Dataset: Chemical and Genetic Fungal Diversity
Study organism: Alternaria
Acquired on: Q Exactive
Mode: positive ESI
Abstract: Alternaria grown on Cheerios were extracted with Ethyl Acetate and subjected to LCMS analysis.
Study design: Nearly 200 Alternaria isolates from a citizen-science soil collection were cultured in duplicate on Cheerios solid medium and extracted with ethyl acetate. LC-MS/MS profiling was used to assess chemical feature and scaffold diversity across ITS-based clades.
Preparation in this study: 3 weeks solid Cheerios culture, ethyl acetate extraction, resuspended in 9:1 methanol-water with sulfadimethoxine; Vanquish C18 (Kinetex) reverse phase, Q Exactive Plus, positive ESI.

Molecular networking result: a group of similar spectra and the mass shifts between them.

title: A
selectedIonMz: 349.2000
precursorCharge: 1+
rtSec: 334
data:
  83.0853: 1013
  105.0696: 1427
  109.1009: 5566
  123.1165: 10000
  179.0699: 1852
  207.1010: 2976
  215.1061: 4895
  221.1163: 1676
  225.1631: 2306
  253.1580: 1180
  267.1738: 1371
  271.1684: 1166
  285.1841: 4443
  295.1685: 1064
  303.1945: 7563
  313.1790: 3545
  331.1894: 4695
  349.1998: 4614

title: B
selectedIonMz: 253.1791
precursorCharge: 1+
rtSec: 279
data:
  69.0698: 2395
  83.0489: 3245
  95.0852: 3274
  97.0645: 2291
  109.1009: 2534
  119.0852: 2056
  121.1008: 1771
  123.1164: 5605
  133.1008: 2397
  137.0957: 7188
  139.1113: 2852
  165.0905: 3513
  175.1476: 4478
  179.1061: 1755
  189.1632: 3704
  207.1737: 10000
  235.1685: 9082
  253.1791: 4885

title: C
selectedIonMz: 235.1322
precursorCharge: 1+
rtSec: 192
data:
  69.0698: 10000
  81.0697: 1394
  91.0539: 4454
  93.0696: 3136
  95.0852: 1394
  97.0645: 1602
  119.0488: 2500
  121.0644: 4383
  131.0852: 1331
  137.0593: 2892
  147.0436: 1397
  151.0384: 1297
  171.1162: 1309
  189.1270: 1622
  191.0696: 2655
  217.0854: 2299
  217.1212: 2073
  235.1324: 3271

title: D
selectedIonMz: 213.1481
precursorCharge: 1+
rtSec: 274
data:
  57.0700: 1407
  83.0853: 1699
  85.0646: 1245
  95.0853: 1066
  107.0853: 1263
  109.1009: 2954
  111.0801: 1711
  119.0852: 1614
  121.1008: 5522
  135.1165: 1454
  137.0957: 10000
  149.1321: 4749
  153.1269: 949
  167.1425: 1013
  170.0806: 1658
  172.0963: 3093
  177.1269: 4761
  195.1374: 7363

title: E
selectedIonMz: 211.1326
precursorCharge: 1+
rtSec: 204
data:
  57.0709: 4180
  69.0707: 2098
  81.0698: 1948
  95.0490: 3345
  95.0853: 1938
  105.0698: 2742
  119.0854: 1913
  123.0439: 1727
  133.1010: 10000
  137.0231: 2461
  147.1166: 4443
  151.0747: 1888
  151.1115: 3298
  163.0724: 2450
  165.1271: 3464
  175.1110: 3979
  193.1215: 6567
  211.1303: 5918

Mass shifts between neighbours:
B = E +C3H6 (42.0465)
B = D +C3H4 (40.0310)
B = C +CH6 (18.0469)
A = B +C5H4O2 (96.0209)

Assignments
E: Fragments: 193.1215 C12H17O2+, 175.1110 C12H15O+, 147.1166 C11H15+, 133.1010 C10H13+. C12H18O3, [M+H]+: Jasmonic acid or an isomer (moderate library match). CCC=CCC1C(=O)CCC1CC(=O)O
B: Main product ions: 235.1685 C15H23O2+, 207.1737 C14H23O+, 137.0957 C9H13O+. C15H25O3+; most likely C15H24O3 as [M+H]+. No structure assigned.
D: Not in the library, but it fragments like 2-((1S)-1-Hydroxypentyl)-4-methoxy-2,3-dihydropyran-6-one (CCCCC(O)C1CC(OC)=CC(=O)O1) offset by -1.9793 = +CH2 -O. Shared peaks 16, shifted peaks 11. Formula C12H20O3, [M+H]+. Treat the relationship as a lead only.
C: Ion formula C14H19O3+; adduct and structure open.
A: Ion formula C20H29O5+; adduct and structure open.
